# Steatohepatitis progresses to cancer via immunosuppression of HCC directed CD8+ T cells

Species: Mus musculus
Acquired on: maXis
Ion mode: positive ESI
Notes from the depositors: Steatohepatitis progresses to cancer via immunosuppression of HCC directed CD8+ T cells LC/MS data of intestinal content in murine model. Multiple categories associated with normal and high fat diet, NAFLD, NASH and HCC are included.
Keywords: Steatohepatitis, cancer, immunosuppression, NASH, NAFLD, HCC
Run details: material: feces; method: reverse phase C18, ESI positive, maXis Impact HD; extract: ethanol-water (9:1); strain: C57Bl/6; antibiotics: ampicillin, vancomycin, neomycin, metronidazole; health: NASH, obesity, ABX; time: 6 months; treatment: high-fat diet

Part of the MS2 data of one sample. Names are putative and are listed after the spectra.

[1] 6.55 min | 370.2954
85.0285/16 (C4H5O2+)
86.0337/1
95.0847/1
109.1006/1 (C8H13+)
121.1005/1 (C9H13+)
135.1156/1
144.1010/1 (C7H14NO2+)
191.1767/2
209.1899/1 (C14H25O+ (loss of C7H15NO3))
311.2218/6 (C18H31O4+ (loss of C3H9N))
312.2227/1
368.2790/2
370.2957/100 (precursor)
[2] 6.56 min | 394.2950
79.0549/2 (C6H7+)
85.0280/26 (C4H5O2+)
93.0700/4 (C7H9+)
95.0846/2 (C7H11+)
105.0718/2
107.0857/3 (C8H11+)
121.1017/2 (C9H13+)
123.1168/2 (C9H15+)
131.0883/1
133.0981/3
135.1156/2
144.1021/4 (C7H14NO2+)
145.1044/3
148.1145/1
149.0950/2
157.0511/4
161.0943/1
166.0706/1
179.0350/2
191.1801/3 (C14H23+)
251.1876/2
299.0899/2
307.1934/1
333.2053/2
338.2935/1
383.0944/1
392.2793/16
394.2951/100 (precursor)
[3] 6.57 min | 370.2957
85.0283/17 (C4H5O2+)
121.1003/1 (C9H13+)
144.1026/2 (C7H14NO2+)
191.1805/1 (C14H23+ (loss of C7H17NO4))
209.1946/1
311.2214/4 (C18H31O4+ (loss of C3H9N))
312.2247/1
368.2779/1
370.2953/100 (precursor)
[4] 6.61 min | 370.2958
85.0278/31 (C4H5O2+)
86.0317/1
97.0658/1
103.0415/1
109.0988/1
121.1000/1
135.1171/1 (C10H15+)
144.1012/2 (C7H14NO2+)
155.0804/1
157.0503/1
163.1510/1
191.1803/2 (C14H23+ (loss of C7H17NO4))
192.1852/1
209.1897/1
268.2606/1
311.2211/7 (C18H31O4+ (loss of C3H9N))
312.2193/1
351.2986/1
368.2785/1
370.2950/100 (precursor)
[5] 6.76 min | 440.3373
85.0282/12 (C4H5O2+)
95.0851/6 (C7H11+)
120.0871/3
121.0974/6
123.1163/3 (C9H15+)
135.1170/7 (C10H15+)
136.1148/3
144.1022/8 (C7H14NO2+)
149.1023/3
157.0902/3
169.0992/2
170.0739/2
230.2175/2
272.0781/2
302.8193/3
321.2023/3
358.2939/3
375.7802/4
397.3437/3
398.2097/3
401.6859/3
403.3529/3
404.3371/3
407.3365/3
438.1876/6
438.2490/2
438.3240/10
440.3392/100 (precursor)
[6] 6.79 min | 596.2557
126.0229/23 (C2H8NO3S+)
143.0874/11
145.1043/13 (C8H17S+)
159.1175/11 (C12H15+)
208.0696/23
211.1493/11
274.0924/9
293.2308/8 (C19H33S+)
337.2554/38 (C21H37OS+)
401.3376/9
420.3572/10
437.2697/11
462.2657/100
463.2724/25 (C23H43O7S+ (loss of C3H3NO3S))
480.2372/9
480.2764/64
481.2840/22 (C23H45O8S+ (loss of C3HNO2S))
482.2668/15
498.2850/36
499.2749/9
553.2445/26
556.2498/9
572.2858/10
593.2310/9
593.3915/18
594.3047/15
594.3998/12
596.2590/9 (precursor)
[7] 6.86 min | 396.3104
81.0703/1 (C6H9+)
83.0835/1
85.0280/13 (C4H5O2+)
86.0313/1
97.1006/1 (C7H13+)
133.0616/1
133.0997/1
139.1102/1
144.1025/1 (C7H14NO2+)
161.1311/1
175.1442/1
217.1944/1 (C16H25+ (loss of C7H17NO4))
253.1441/1 (C14H21O4+ (loss of C9H21N))
337.2361/1
394.2607/1
394.2886/1
396.3105/100 (precursor)
[8] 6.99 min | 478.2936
97.1004/3
109.1043/6
135.1176/5 (C10H15+)
147.1163/8 (C11H15+)
161.1360/5
189.1185/5
225.1701/4
246.0847/4
262.8430/4
265.3053/3
266.1009/3
301.2149/4
306.2810/3
319.2358/4
321.2892/3
332.2798/4
333.2823/4
334.1991/4
337.2751/100 (C21H37O3+ (loss of C2H8NO4P))
338.2781/27
459.2638/4
461.2854/3
464.2820/6
475.2623/5
475.3029/13
476.2784/5
476.3398/5
478.2960/9 (precursor)
[9] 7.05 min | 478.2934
83.0865/3
95.0818/3
104.1073/5 (C5H14NO+)
123.1178/7 (C9H15+)
124.0897/3
147.1239/4
155.0879/4
177.1291/4
177.1644/4
184.0764/6 (C12H10NO+)
210.1781/2
215.1771/3
243.1859/3
306.2765/3
327.2316/3
337.2729/100 (C21H37O3+ (loss of C2H8NO4P))
338.2398/3
338.2770/25
339.2772/3
341.2482/3
376.1720/2
457.2968/3
460.2986/6
462.2782/3
475.2989/10
476.2437/4
476.3040/5
478.2959/12 (precursor)
[10] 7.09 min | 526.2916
79.0521/12
97.1042/7
105.0717/8
107.0861/6 (C8H11+)
117.0634/7
126.0210/14
137.1309/8
139.0865/6
145.1010/8 (C11H13+)
157.1079/10
161.1283/7
169.1017/14 (C13H13+)
187.1497/6
194.0961/6 (C14H12N+)
199.1456/5
223.1731/20
251.1805/5 (C19H23+)
257.1100/9
304.1578/19
330.1747/6
385.2742/100 (C25H37O3+ (loss of C2H8NO4P))
386.2741/29
402.7419/6
447.8972/5
523.3333/11
524.2627/14
524.3049/7
526.2944/39 (precursor)
[11] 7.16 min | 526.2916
126.0227/11
161.1316/9 (C12H17+)
164.0124/13
184.0747/19
187.1498/14
199.1493/9
223.1279/9
223.1727/21
229.2020/10
253.0863/17 (C16H13O3+)
257.1164/10 (C16H17O3+)
259.2085/11
269.2319/11
293.0495/8
304.1504/9
308.2624/10
355.2784/9
361.2359/24
385.2715/89
386.2720/36
397.2254/10 (C24H31NO4+•)
506.3104/10
508.3007/12
523.2925/27
523.3599/11
524.2810/29
524.3338/54
526.2882/100 (precursor)
[12] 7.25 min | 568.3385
86.0975/6
104.1068/15 (C5H14NO+)
137.0462/4
140.0060/4
148.0061/8
183.0866/4
184.0746/77
185.0792/7
205.1522/4
209.1490/4
219.0049/4 (C7H8O6P+)
219.1370/4
228.0941/4
238.1176/4
245.1573/4
355.0756/4
383.2588/4 (C25H35O3+ (loss of C5H16NO4P))
407.3018/5
507.2411/14
526.2328/4
548.3130/4
550.3223/4
552.3354/5
553.3349/4
565.3350/9
565.3840/11
566.3192/34
568.3406/100 (precursor)
[13] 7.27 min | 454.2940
97.0650/2
109.1003/2
131.0757/2
147.0828/4
163.1501/2
205.1592/1
215.0719/2
221.2227/2
239.2365/2
280.2648/2
282.2812/6
307.2643/3
308.2654/2
311.2587/8 (C19H35O3+ (loss of C2H10NO4P))
313.2732/100 (C19H37O3+ (loss of C2H8NO4P))
314.2794/15
315.2755/2
320.1744/2
350.2422/2
354.6523/2
379.0985/2
409.2238/2
435.3252/2
451.2650/3
452.2108/3
452.2758/4
452.3276/2
454.2983/12 (precursor)
[14] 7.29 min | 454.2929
76.9953/3
95.0852/5 (C7H11+)
104.0776/2
121.1045/3
159.1189/3
216.0647/5
227.2019/2
231.2114/3
244.2194/2
280.2591/2
282.2810/5
294.0882/3
307.2652/9
308.2624/4
311.2560/7
313.2731/100 (C19H37O3+ (loss of C2H8NO4P))
314.2769/16
334.1336/2
348.3262/4
366.0907/3
371.1457/3
410.7780/4
434.2821/3
437.2453/2
439.6921/3
451.3004/3
452.3415/3
454.2921/12 (precursor)
[15] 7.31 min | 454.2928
85.1017/7 (C6H13+)
97.1028/4
101.0637/5
137.1322/8 (C10H17+)
207.1037/5
216.0667/5
237.1857/4 (C15H25O2+)
243.0779/5 (C11H16O4P+)
255.2119/8
257.2506/5
259.2028/5
277.2593/5
307.2629/23 (C20H35O2+ (loss of CH10NO5P))
311.2595/18
312.2731/6
313.2308/7
313.2722/100
314.2754/16
354.3397/5
357.2738/5
361.2327/5
373.2886/7
421.0196/5
425.3497/6
436.3064/4
451.2962/6
451.3337/4
452.2796/5
[16] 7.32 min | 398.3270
81.0715/2
85.0279/23 (C4H5O2+)
129.0702/1 (C10H9+)
135.1182/2
144.1038/2
159.9916/1
184.0759/1
205.0996/1
216.1838/1
226.9452/2
228.9769/1
231.0346/1
233.1123/1
241.1329/1
255.2109/1
265.1619/1
293.0888/1
311.1656/1
317.2429/1
337.2442/1
339.2587/5
340.2578/2
349.1725/1
383.2957/2
396.1628/1
396.2374/2
396.3141/8
398.3261/100 (precursor)
[17] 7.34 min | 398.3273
82.0762/1
85.0282/27 (C4H5O2+)
86.0302/3
95.0860/2 (C7H11+)
97.0641/1
109.1015/1 (C8H13+)
112.1195/1
143.0975/1
144.1023/4 (C7H14NO2+)
155.0807/1
157.0470/2
160.0486/1
163.1474/1 (C12H19+)
181.1640/1
219.1702/1
219.2139/1
237.0895/1
237.2235/1
269.1797/2
295.1845/2
305.1828/1
339.2510/3
340.2582/2
365.6761/1
381.3209/1
396.3044/4
396.7540/1
398.3255/100 (precursor)
[18] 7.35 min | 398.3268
81.0671/1
83.0862/1
85.0282/17 (C4H5O2+)
86.0303/1
97.1012/1
121.1005/1 (C9H13+)
135.1183/1
144.1020/1 (C7H14NO2+)
157.0546/1
219.2175/1
237.2209/1
295.1558/1
339.2530/3 (C20H35O4+ (loss of C3H9N))
396.3111/1
398.3258/100 (precursor)
[19] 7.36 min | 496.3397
86.0968/2
104.1064/3
124.9980/4
136.1206/2
148.0083/1
184.0740/100 (C5H15NO4P+)
185.0774/9
186.0791/1
223.1691/1
227.1364/1
239.1223/1
247.2447/1
304.1603/2
313.2726/2
314.2852/1
355.2594/1
462.2768/2
478.3192/2
480.2752/1
494.3269/2
494.3518/2
496.3380/48 (precursor)
[20] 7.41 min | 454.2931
76.0211/4
81.0676/3
93.0690/3
95.0840/4
109.0996/3
121.1008/7 (C9H13+)
130.0739/2
149.1330/5 (C11H17+)
162.0234/7
173.0214/3
179.0460/11 (C6H12O4P+)
180.0508/3
181.0396/3
198.0543/4
216.0661/3
237.1745/3
282.2834/7
283.2870/3
307.2740/3
313.2739/100 (C19H37O3+ (loss of C2H8NO4P))
314.2752/16
315.2836/7
393.2400/8 (C19H38O6P+ (loss of C2H7NO))
436.2855/17
437.2824/9
446.1994/3
452.3044/7
454.2934/73 (precursor)

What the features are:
1 (370.2954): acylcarnitine; CAR 14:1; C21H39NO4; [M+H]+.
2 (394.2950): Ion formula C23H40NO4+; adduct and structure open. Likely class: Fatty Acyls. Estimated probability 1.00.
3 (370.2957): acylcarnitine; CAR 14:1; C21H39NO4; [M+H]+.
4 (370.2958): [M+H]+ of CAR 14:1, C21H39NO4 (rule-based lipid annotation).
5 (440.3373): Fragments are those of a acylcarnitine. Mass fits CAR 18:2;O, C25H45NO5, as [M+H]+.
6 (596.2557): Ion formula C26H46NO10S2+; adduct and structure open. Likely class: Steroids and steroid derivatives.
Possible structures for C26H45NO10S2 [M+H]+ (probability): 3-Sulfocholyltaurine, CC(CCC(=O)NCCS(=O)(=O)O)C1CCC2C3C(O)CC4CC(OS(=O)(=O)O)CCC4(C)C3CC(O)C12C, p=14%; CC(CCC(=O)NCCS(=O)(=O)O)C1CCC2C3C(OS(=O)(=O)O)C(O)C4CC(O)CCC4(C)C3CCC12C, p=9%; CC(CCC(=O)NCCS(=O)(=O)O)C1CCC2C3C(OS(=O)(=O)O)CC4CC(O)CCC4(C)C3CC(O)C12C, p=8%; none of these, p=69%
7 (396.3104): [M+H]+ of CAR 16:2, C23H41NO4 (rule-based lipid annotation).
8 (478.2936): Level 3: LPE 18:2 | C23H44NO7P | [M+H]+.
9 (478.2934): Ion formula C23H45NO7P+; adduct and structure open. Likely class: Glycerophospholipids.
10 (526.2916): lysophosphatidylethanolamine; LPE 22:6; C27H44NO7P; [M+H]+.
11 (526.2916): The ion is best explained as C27H45NO7P+.
12 (568.3385): Level 3: LPC 22:6 | C30H50NO7P | [M+H]+. The chain is known only by its carbons and double bonds.
13 (454.2940): Lipid: LPE 16:0 (C21H44NO7P, [M+H]+).
14 (454.2929): lysophosphatidylethanolamine; LPE 16:0; C21H44NO7P; [M+H]+.
15 (454.2928): lysophosphatidylethanolamine; LPE 16:0; C21H44NO7P; [M+H]+.
16 (398.3270): Ion formula C23H44NO4+; adduct and structure open. Likely class: Fatty Acyls.
17 (398.3273): acylcarnitine; CAR 16:1; C23H43NO4; [M+H]+.
18 (398.3268): C23H44NO4+; most likely C23H44NO4 as [M]+. No structure assigned. Likely class: Fatty Acyls.
19 (496.3397): Lipid: LPC 16:0 (C24H50NO7P, [M+H]+). Branching and the place of the chain on the backbone are not determined.
20 (454.2931): Fragments are those of a lysophosphatidylethanolamine. Mass fits LPE 16:0, C21H44NO7P, as [M+H]+.
